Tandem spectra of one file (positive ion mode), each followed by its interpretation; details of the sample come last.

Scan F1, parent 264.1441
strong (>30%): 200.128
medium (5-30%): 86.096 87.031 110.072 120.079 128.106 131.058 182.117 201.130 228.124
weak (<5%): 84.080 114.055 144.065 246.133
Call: C11H22NO6+; most likely C11H21NO6 as [M+H]+. No structure assigned. Class: Carboxylic acids and derivatives. Retention 0.4 min.
Chance of each structure for C11H21NO6 [M+H]+: CC(C)CC(NCC(=O)C(O)C(O)CO)C(=O)O, p=0.19; CC(C)CC(NCC1(O)OCC(O)C1O)C(=O)O (in silico), p=0.16; something else, p=0.65
Peak assignments: m/z 84.080 C5H10N+ (C6H12O6 lost); m/z 86.096 C5H12N+ (C6H10O6 lost); m/z 114.055 C5H8NO2+ (C6H14O4 lost); m/z 128.106 C7H14NO+ (C4H8O5 lost); m/z 144.065 C6H10NO3+ (C5H12O3 lost); m/z 182.117 C10H16NO2+ (CH6O4 lost); m/z 200.128 C10H18NO3+ (CH2O2 + H2O lost); m/z 228.124 C11H18NO4+ (2 H2O lost); m/z 246.133 C11H20NO5+ (H2O lost)

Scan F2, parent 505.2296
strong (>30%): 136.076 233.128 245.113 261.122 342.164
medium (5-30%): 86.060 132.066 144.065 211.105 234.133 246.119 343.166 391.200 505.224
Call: C24H33N4O8+; most likely C24H32N4O8 as [M+H]+. No structure assigned. Class: Carboxylic acids and derivatives. Retention 0.4 min.
Chance of each structure for C24H32N4O8 [M+H]+: NC(Cc1ccc(O)cc1)C(=O)N1CCCC1C(=O)N1CC(O)CC1C(=O)N1CC(O)CC1C(=O)O (in silico), p=0.17; something else, p=0.83
Peak assignments: m/z 86.060 C4H8NO+; m/z 132.066 C5H10NO3+; m/z 136.076 C8H10NO+; m/z 144.065 C6H10NO3+; m/z 233.128 C13H17N2O2+; m/z 245.113 C10H17N2O5+; m/z 261.122 C14H17N2O3+; m/z 342.164 C15H24N3O6+ (C9H9NO2 lost); m/z 391.200 C21H29NO6+•; m/z 505.224 C24H33N4O8+ (precursor)

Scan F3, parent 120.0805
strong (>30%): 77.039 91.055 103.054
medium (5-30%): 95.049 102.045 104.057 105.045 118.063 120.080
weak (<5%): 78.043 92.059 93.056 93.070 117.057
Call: Ion formula C8H10N+; adduct and structure open. Retention 0.5 min.
Peak assignments: m/z 77.039 C6H5+ (C2H5N lost); m/z 91.055 C7H7+ (CH3N lost); m/z 103.054 C8H7+ (NH3 lost); m/z 120.080 C8H10N+ (precursor)

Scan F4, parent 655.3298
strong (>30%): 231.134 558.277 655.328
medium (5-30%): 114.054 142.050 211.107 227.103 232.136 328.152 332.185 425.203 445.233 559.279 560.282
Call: C29H47N6O11+; most likely C29H46N6O11 as [M+H]+. No structure assigned. Class: Carboxylic acids and derivatives. Retention 0.6 min.
Chance of each structure for C29H46N6O11 [M+H]+: CC(C)C(NC(=O)C1CC(O)CN1C(=O)C(NC(=O)C1CC(O)CN1C(=O)C1CC(O)CN1C(=O)C1CCCN1)C(C)O)C(=O)O (in silico), p=0.16; something else, p=0.84
Peak assignments: m/z 114.054 C5H8NO2+; m/z 142.050 C6H8NO3+; m/z 211.107 C10H15N2O3+; m/z 227.103 C11H11N6+; m/z 332.185 C19H26NO4+; m/z 445.233 C24H33N2O6+; m/z 558.277 C24H40N5O10+ (C5H7NO lost); m/z 655.328 C29H47N6O11+ (precursor)

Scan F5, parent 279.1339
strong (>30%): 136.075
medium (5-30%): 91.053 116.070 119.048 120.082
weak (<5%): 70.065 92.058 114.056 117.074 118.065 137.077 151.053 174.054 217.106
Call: [M+H]+ of C14H18N2O4. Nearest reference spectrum tyrosyl-proline, NC(Cc1ccc(O)cc1)C(=O)N1CCCC1C(=O)O; the fit is partial, so an isomer is as likely. (Organic acids and derivatives / Carboxylic acids and derivatives). Retention 0.7 min.
Peak assignments: m/z 70.065 C4H8N+; m/z 91.053 C7H7+ (C7H12N2O4 lost); m/z 114.056 C5H8NO2+ (C9H11NO2 lost); m/z 116.070 C5H10NO2+ (C9H9NO2 lost); m/z 118.065 C8H8N+ (C6H11NO4 lost); m/z 119.048 C8H7O+ (C6H12N2O3 lost); m/z 136.075 C8H10NO+ (C6H9NO3 lost)

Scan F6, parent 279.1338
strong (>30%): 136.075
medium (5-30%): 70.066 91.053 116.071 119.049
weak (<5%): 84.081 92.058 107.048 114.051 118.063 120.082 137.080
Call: Putatively tyrosyl-proline (C14H18N2O4, [M+H]+): NC(Cc1ccc(O)cc1)C(=O)N1CCCC1C(=O)O. (Carboxylic acids and derivatives). Retention 0.7 min.
Peak assignments: m/z 91.053 C7H7+ benzyl/tropylium; m/z 116.071 C5H10NO2+ from *N1CCCC1C(=O)O; m/z 119.049 C8H7O+ (C6H12N2O3 lost); m/z 136.075 C8H10NO+ tyrosine immonium

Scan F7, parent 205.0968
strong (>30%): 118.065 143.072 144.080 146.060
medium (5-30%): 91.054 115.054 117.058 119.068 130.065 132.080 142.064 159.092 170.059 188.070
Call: [M+H]+, C11H12N2O2, NC(Cc1c[nH]c2ccccc12)C(=O)O, Tryptophan [level 2]. (Organoheterocyclic compounds > Indoles and derivatives). Retention 0.9 min.
Peak assignments: m/z 91.054 C7H7+ (C4H6N2O2 lost); m/z 115.054 C9H7+ (C2H6N2O2 lost); m/z 117.058 C8H7N+•; m/z 118.065 C8H8N+ from *c1c[nH]c2ccccc12; m/z 130.065 C9H8N+ indolylmethyl (quinolinium); m/z 132.080 C9H10N+ from *Cc1c[nH]c2ccccc12; m/z 142.064 C10H8N+ (CH5NO2 lost); m/z 143.072 C10H9N+•; m/z 144.080 C10H10N+ (CH3NO2 lost); m/z 146.060 C9H8NO+ (C2H5NO lost); m/z 159.092 C10H11N2+ tryptophan immonium; m/z 170.059 C11H8NO+ (H2O + NH3 lost); m/z 188.070 C11H10NO2+ (NH3 lost)

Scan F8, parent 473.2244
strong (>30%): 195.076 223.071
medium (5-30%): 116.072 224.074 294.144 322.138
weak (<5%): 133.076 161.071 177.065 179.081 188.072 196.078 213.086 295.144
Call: Unassigned. Retention 0.9 min.

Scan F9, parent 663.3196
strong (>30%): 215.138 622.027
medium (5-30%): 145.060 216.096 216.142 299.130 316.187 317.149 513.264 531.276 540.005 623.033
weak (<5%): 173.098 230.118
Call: No confident match or formula. Retention 1.1 min.

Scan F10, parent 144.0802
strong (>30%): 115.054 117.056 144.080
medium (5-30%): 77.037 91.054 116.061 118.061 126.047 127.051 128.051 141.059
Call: Ion formula C10H10N+; adduct and structure open. Class: Indoles and derivatives. Retention 1.1 min.
Peak assignments: m/z 91.054 C7H7+ (C3H3N lost); m/z 115.054 C9H7+ (CH3N lost); m/z 117.056 C8H7N+•; m/z 144.080 C10H10N+ (precursor)

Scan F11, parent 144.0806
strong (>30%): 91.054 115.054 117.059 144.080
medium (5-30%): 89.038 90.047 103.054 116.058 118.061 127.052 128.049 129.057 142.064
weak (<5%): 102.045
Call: Ion formula C10H10N+; adduct and structure open. Class: Indoles and derivatives. Retention 1.2 min.
Peak assignments: m/z 89.038 C7H5+ (C3H5N lost); m/z 90.047 C7H6+•; m/z 91.054 C7H7+ (C3H3N lost); m/z 103.054 C8H7+ (C2H3N lost); m/z 115.054 C9H7+ (CH3N lost); m/z 128.049 C9H6N+ (CH4 lost); m/z 144.080 C10H10N+ (precursor)

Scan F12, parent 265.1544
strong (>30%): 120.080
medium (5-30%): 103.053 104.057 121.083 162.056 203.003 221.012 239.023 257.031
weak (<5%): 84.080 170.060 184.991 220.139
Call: C14H21N2O3+; most likely C14H20N2O3 as [M+H]+. No structure assigned. Class: Carboxylic acids and derivatives. Retention 1.5 min.
Chance of each structure for C14H20N2O3 [M+H]+: Phenylalanylvaline, CC(C)C(NC(=O)C(N)Cc1ccccc1)C(=O)O, p=0.18; something else, p=0.82
Peak assignments: m/z 120.080 C8H10N+ (C6H11NO3 lost); m/z 162.056 C9H8NO2+ (C5H13NO lost)

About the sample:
Organism or sample type: Acinonyx jubatus
Acquired on: maXis
Study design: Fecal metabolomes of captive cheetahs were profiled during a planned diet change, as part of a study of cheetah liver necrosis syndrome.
Sample: material: feces; method: C18 UHPLC, maXis Q-TOF, positive mode; treatment: beef-only diet; extract: 50% methanol
Project: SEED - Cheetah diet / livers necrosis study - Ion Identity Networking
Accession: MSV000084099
